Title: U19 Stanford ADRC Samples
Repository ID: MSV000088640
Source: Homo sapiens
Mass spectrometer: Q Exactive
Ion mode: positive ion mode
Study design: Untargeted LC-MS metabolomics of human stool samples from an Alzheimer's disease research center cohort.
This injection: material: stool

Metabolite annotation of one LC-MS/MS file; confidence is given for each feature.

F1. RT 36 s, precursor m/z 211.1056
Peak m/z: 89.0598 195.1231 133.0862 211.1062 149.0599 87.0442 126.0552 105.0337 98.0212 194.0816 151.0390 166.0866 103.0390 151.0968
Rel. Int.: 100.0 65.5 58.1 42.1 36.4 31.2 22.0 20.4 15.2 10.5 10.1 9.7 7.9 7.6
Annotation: Composition C8H16N2NaO3+; not identified further. This ion alone may not settle the call.
Fragment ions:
  211.1062: C8H16N2NaO3+ precursor
  133.0862: C6H13O3+ (C2H3N2Na lost)
  126.0552: C6H8NO2+ (C2H8NNaO lost)
  105.0337: C7H5O+ (CH11N2NaO2 lost)
  103.0390: C4H7O3+ (C4H9N2Na lost)
  98.0212: C2H5NNaO2+ (C6H11NO lost)
  89.0598: C4H9O2+ (C4H7N2NaO lost)
  87.0442: C4H7O2+ (C4H9N2NaO lost)

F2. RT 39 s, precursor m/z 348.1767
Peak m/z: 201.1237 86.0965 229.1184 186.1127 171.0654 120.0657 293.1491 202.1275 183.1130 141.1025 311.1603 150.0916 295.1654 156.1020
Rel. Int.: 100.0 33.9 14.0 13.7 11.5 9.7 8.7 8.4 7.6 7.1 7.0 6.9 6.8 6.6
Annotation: Likely formula C14H25N3O7 ([M+H]+, ion C14H26N3O7+). Likely class: Polypeptides.
Fragment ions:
  229.1184: C10H17N2O4+ (C4H9NO3 lost)
  201.1237: C9H17N2O3+ (C5H9NO4 lost)
  186.1127: C9H16NO3+ (C5H10N2O4 lost)
  183.1130: C9H15N2O2+ (C5H11NO5 lost)
  171.0654: C8H11O4+ (C6H15N3O3 lost)
  156.1020: C8H14NO2+ (C6H12N2O5 lost)
  150.0916: C9H12NO+ (C5H14N2O6 lost)
  141.1025: C7H13N2O+
  120.0657: C4H10NO3+
  86.0965: C5H12N+

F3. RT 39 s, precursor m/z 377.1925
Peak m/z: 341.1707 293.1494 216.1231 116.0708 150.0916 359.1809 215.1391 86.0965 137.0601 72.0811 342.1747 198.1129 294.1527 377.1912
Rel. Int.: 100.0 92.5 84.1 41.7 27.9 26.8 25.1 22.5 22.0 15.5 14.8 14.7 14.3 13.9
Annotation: Likely formula C16H28N2O8 ([M+H]+, ion C16H29N2O8+). Likely class: Carboxylic acids and derivatives.
Fragment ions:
  377.1912: C16H29N2O8+ precursor
  359.1809: C16H27N2O7+ (H2O lost)
  341.1707: C16H25N2O6+ (2 H2O lost)
  293.1494: C15H21N2O4+ (CH8O4 lost)
  216.1231: C10H18NO4+ (C6H11NO4 lost)
  215.1391: C10H19N2O3+ (C6H10O5 lost)
  198.1129: C10H16NO3+ (C6H13NO5 lost)
  150.0916: C9H12NO+
  137.0601: C8H9O2+
  116.0708: C5H10NO2+
  86.0965: C5H12N+
  72.0811: C4H10N+

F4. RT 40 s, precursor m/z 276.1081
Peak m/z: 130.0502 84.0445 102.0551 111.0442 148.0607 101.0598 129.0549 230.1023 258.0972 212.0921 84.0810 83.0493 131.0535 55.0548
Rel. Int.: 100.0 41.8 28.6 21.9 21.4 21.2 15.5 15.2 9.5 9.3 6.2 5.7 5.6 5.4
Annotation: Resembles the [M+H]+ spectrum of a known compound (CCCC=CC(=O)NC(CCC(=O)O)C(=O)O, m/z 244.1179); the precursor differs by +O2. Formula C11H17NO7, [M+H]+. The link is tentative.
Fragment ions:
  258.0972: C11H16NO6+ (H2O lost)
  230.1023: C10H16NO5+ (CH2O2 lost)
  212.0921: C10H14NO4+ (CH2O2 + H2O lost)
  148.0607: C5H10NO4+ (C6H8O3 lost)
  130.0502: C5H8NO3+ (C6H10O4 lost)
  129.0549: C6H9O3+ (C5H9NO4 lost)
  102.0551: C4H8NO2+ (C7H10O5 lost)
  101.0598: C5H9O2+ (C6H9NO5 lost)
  84.0810: C5H10N+ (C6H8O7 lost)
  84.0445: C4H6NO+ (C7H12O6 lost)

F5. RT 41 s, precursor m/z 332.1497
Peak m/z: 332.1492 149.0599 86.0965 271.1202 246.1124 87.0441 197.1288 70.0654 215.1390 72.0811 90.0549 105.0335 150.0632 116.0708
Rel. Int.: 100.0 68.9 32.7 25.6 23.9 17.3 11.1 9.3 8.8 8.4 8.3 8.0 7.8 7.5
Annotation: Composition C18H22NO5+; not identified further.
Fragment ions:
  332.1492: C18H22NO5+ precursor
  271.1202: C16H17NO3+•
  246.1124: C14H16NO3+ (C4H6O2 lost)
  149.0599: C9H9O2+ (C9H13NO3 lost)
  116.0708: C5H10NO2+
  105.0335: C7H5O+
  90.0549: C3H8NO2+
  87.0441: C4H7O2+
  86.0965: C5H12N+
  72.0811: C4H10N+
  70.0654: C4H8N+

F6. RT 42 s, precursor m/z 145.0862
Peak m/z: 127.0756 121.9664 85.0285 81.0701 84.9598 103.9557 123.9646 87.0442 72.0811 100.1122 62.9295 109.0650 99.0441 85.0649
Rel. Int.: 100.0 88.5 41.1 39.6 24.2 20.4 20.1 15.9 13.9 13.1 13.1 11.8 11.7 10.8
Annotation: Likely formula C7H12O3 ([M+H]+, ion C7H13O3+).
Fragment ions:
  127.0756: C7H11O2+ (H2O lost)
  109.0650: C7H9O+ (2 H2O lost)
  99.0441: C5H7O2+ (C2H6O lost)
  87.0442: C4H7O2+ (C3H6O lost)
  85.0649: C5H9O+ (C2H4O2 lost)
  85.0285: C4H5O2+ (C3H8O lost)
  81.0701: C6H9+ (CH2O2 + H2O lost)

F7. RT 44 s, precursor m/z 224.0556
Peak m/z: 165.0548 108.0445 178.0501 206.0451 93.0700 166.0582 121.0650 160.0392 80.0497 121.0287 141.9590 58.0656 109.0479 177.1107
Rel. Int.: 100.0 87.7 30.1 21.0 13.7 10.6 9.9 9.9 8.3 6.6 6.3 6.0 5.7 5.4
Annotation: Composition C10H10NO5+; not identified further.
Fragment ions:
  206.0451: C10H8NO4+ (H2O lost)
  178.0501: C9H8NO3+ (CH2O2 lost)
  165.0548: C9H9O3+ (CHNO2 lost)
  160.0392: C9H6NO2+ (CH2O2 + H2O lost)
  121.0650: C8H9O+ (C2HNO4 lost)
  121.0287: C7H5O2+ (C3H5NO3 lost)
  108.0445: C6H6NO+ (C4H4O4 lost)
  93.0700: C7H9+ (C3HNO5 lost)
  80.0497: C5H6N+ (C5H4O5 lost)
Structure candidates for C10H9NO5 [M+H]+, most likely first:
  O=Cc1ccc2n1C(CC(=O)O)C(=O)OC2 (in silico) 10%
  O=C1C=CC(=NC(CC(=O)O)C(=O)O)C=C1 (in silico) 3%
  not listed 87%

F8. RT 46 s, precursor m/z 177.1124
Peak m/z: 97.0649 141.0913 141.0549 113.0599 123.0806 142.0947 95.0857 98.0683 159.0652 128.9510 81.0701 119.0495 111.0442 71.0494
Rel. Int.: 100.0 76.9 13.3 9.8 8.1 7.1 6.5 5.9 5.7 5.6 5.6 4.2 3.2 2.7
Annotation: Likely formula C8H16O4 ([M+H]+, ion C8H17O4+).
Fragment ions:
  141.0913: C8H13O2+ (2 H2O lost)
  123.0806: C8H11O+ (3 H2O lost)
  113.0599: C6H9O2+ (C2H8O2 lost)
  97.0649: C6H9O+ (C2H8O3 lost)
  95.0857: C7H11+ (CH6O4 lost)
  81.0701: C6H9+ (C2H8O4 lost)
Structure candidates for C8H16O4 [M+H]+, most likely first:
  CC(O)C1(O)CCC(O)OC1C (in silico) 18%
  2,3-Dihydropyrenophorolic acid, CC(O)CCC(O)CCC(=O)O 4%
  not listed 78%

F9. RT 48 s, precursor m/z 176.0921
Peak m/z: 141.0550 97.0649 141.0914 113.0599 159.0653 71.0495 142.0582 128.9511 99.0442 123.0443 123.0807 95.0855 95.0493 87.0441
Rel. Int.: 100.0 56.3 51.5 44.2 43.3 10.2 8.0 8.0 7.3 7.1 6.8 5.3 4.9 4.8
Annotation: Composition C7H14NO4+; not identified further.
Fragment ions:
  159.0653: C7H11O4+ (NH3 lost)
  141.0550: C7H9O3+ (H2O + NH3 lost)
  123.0443: C7H7O2+ (2 H2O + NH3 lost)
  113.0599: C6H9O2+ (CH5NO2 lost)
  99.0442: C5H7O2+ (C2H7NO2 lost)
  97.0649: C6H9O+ (CH5NO3 lost)
  95.0493: C6H7O+ (CH7NO3 lost)
  87.0441: C4H7O2+ (C3H7NO2 lost)
  71.0495: C4H7O+ (C3H7NO3 lost)

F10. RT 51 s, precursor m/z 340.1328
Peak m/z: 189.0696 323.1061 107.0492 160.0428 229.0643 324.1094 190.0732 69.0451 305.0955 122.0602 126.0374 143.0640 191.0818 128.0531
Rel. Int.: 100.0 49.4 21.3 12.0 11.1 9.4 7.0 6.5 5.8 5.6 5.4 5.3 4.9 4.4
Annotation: Composition C15H22N3O4S+; not identified further. Likely class: Carboxylic acids and derivatives.
Fragment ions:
  323.1061: C15H19N2O4S+ (NH3 lost)
  305.0955: C15H17N2O3S+ (H2O + NH3 lost)
  229.0643: C9H13N2O3S+ (C6H9NO lost)
  191.0818: C10H11N2O2+ (C5H11NO2S lost)
  189.0696: C7H13N2O2S+ (C8H9NO2 lost)
  160.0428: C6H10NO2S+ (C9H12N2O2 lost)
  143.0640: C6H11N2S+ (C9H11NO4 lost)
  128.0531: C6H10NS+
  126.0374: C6H8NS+
  122.0602: C7H8NO+
  107.0492: C7H7O+
  69.0451: C3H5N2+

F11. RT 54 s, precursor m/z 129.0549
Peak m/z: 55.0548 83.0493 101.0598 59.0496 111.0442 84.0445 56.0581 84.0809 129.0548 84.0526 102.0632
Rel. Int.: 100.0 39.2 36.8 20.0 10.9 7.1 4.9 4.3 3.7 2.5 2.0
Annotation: Composition C6H9O3+; not identified further. Possibly formed in the source.
Fragment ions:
  129.0548: C6H9O3+ precursor
  111.0442: C6H7O2+ (H2O lost)
  101.0598: C5H9O2+ (CO lost)
  83.0493: C5H7O+ (CH2O2 lost)
  59.0496: C3H7O+ (C3H2O2 lost)
  55.0548: C4H7+ (C2H2O3 lost)

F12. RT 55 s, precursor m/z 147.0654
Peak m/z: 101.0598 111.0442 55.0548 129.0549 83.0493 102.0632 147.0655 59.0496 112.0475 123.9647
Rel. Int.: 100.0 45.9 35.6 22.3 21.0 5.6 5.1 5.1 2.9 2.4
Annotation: adipic acid, C6H10O4, [M+H]+, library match (level 2). SMILES C(=O)(O)CCCCC(=O)O A positional isomer or stereoisomer could give the same spectrum.
Fragment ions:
  147.0655: C6H11O4+ precursor
  129.0549: C6H9O3+ (H2O lost)
  111.0442: C6H7O2+ (2 H2O lost)
  101.0598: C5H9O2+ (CH2O2 lost)
  83.0493: C5H7O+ (CH2O2 + H2O lost)
  59.0496: C3H7O+ (C3H4O3 lost)
  55.0548: C4H7+ (C2H4O4 lost)

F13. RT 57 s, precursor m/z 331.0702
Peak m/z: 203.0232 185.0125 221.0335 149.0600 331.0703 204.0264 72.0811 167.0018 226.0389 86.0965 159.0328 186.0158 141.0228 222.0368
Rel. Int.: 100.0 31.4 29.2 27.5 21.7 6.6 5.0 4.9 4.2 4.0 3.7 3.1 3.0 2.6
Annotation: Not annotated.

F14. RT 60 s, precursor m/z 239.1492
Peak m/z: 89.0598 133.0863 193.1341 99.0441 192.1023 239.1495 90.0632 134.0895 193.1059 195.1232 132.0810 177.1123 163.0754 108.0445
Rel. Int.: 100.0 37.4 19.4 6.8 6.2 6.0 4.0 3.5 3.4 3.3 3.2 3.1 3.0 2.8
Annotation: Composition C10H23O6+; not identified further. Possibly formed in the source.
Fragment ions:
  239.1495: C10H23O6+ precursor
  133.0863: C6H13O3+ (C4H10O3 lost)
  99.0441: C5H7O2+ (C5H16O4 lost)
  89.0598: C4H9O2+ (C6H14O4 lost)

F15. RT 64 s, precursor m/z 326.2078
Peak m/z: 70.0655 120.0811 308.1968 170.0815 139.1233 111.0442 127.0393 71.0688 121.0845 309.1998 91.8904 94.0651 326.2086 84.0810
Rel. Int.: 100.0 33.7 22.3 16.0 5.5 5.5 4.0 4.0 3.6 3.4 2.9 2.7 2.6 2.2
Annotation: Likely formula C16H27N3O4 ([M+H]+, ion C16H28N3O4+).
Fragment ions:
  326.2086: C16H28N3O4+ precursor
  308.1968: C16H26N3O3+ (H2O lost)
  170.0815: C8H12NO3+ (C8H16N2O lost)
  139.1233: C8H15N2+ (C8H13NO4 lost)
  120.0811: C8H10N+
  111.0442: C6H7O2+
  70.0655: C4H8N+
Structure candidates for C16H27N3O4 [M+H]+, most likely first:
  Ile-Pro-Pro, CCC(C)C(N)C(=O)N1CCCC1C(=O)N1CCCC1C(=O)O 18%
  Leu-Pro-Pro, CC(C)CC(N)C(=O)N1CCCC1C(=O)N1CCCC1C(=O)O 11%
  Pro-Ile-Pro, CCC(C)C(NC(=O)C1CCCN1)C(=O)N1CCCC1C(=O)O 3%
  not listed 68%

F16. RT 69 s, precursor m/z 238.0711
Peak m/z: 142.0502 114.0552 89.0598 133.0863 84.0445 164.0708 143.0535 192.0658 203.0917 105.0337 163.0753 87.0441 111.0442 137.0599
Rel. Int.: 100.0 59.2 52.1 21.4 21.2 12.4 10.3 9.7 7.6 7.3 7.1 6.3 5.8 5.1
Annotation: Likely formula C11H11NO5 ([M+H]+, ion C11H12NO5+).
Fragment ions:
  192.0658: C10H10NO3+ (CH2O2 lost)
  164.0708: C9H10NO2+ (C2H2O3 lost)
  163.0753: C10H11O2+ (CHNO3 lost)
  142.0502: C6H8NO3+ (C5H4O2 lost)
  137.0599: C8H9O2+ (C3H3NO3 lost)
  114.0552: C5H8NO2+ (C6H4O3 lost)
  111.0442: C6H7O2+ (C5H5NO3 lost)
  105.0337: C7H5O+ (C4H7NO4 lost)
  87.0441: C4H7O2+ (C7H5NO3 lost)
  84.0445: C4H6NO+ (C7H6O4 lost)
Structure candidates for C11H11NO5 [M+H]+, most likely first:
  O=C(CN1C(=O)CCC1C(=O)O)c1ccco1 43%
  not listed 57%

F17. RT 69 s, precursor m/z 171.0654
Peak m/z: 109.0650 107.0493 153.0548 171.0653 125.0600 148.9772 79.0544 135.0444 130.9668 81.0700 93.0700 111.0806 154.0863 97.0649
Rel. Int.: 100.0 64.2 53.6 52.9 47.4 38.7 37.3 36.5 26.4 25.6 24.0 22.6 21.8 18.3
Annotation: Unassigned.

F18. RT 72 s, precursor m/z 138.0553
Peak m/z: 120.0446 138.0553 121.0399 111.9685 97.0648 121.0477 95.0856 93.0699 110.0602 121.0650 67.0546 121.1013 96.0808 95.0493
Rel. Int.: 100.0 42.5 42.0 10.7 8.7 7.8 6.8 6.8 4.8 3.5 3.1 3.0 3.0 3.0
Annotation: Composition C7H8NO2+; not identified further.
Fragment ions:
  138.0553: C7H8NO2+ precursor
  120.0446: C7H6NO+ (H2O lost)
  110.0602: C6H8NO+ (CO lost)

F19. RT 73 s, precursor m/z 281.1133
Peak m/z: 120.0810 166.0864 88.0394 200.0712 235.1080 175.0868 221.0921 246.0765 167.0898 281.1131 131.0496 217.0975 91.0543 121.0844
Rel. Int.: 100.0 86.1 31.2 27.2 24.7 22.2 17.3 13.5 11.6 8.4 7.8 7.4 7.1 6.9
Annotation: Putatively Asp-Phe (C13H16N2O5, [M+H]+): NC(CC(=O)O)C(O)=NC(Cc1ccccc1)C(=O)O.
Fragment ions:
  281.1131: C13H17N2O5+ precursor
  246.0765: C13H12NO4+ (H2O + NH3 lost)
  235.1080: C12H15N2O3+ (CH2O2 lost)
  221.0921: C11H13N2O3+ (piece *C(N)C(O)=NC(Cc1ccccc1)C(=O)O)
  217.0975: C12H13N2O2+ (CH2O2 + H2O lost)
  200.0712: C12H10NO2+ (CH7NO3 lost)
  175.0868: C10H11N2O+ (C3H6O4 lost)
  166.0864: C9H12NO2+ (C4H5NO3 lost)
  131.0496: C9H7O+ (C4H10N2O4 lost)
  120.0810: C8H10N+ phenylalanine immonium
  91.0543: C7H7+ benzyl/tropylium
  88.0394: C3H6NO2+ (C10H11NO3 lost)

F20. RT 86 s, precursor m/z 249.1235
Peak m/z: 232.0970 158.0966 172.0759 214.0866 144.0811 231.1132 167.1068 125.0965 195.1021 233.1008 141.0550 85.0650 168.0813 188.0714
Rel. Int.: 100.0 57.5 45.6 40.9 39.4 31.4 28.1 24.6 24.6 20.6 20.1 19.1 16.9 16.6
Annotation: Composition C13H17N2O3+; not identified further.
Fragment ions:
  232.0970: C13H14NO3+ (NH3 lost)
  231.1132: C13H15N2O2+ (H2O lost)
  214.0866: C13H12NO2+ (H2O + NH3 lost)
  195.1021: C11H15O3+ (C2H2N2 lost)
  188.0714: C11H10NO2+ (C2H7NO lost)
  172.0759: C11H10NO+ (C2H7NO2 lost)
  168.0813: C12H10N+ (CH7NO3 lost)
  167.1068: C10H15O2+ (C3H2N2O lost)
  158.0966: C11H12N+ (C2H5NO3 lost)
  144.0811: C10H10N+ (C3H7NO3 lost)
  141.0550: C7H9O3+ (C6H8N2 lost)
  125.0965: C8H13O+ (C5H4N2O2 lost)
  85.0650: C5H9O+ (C8H8N2O2 lost)
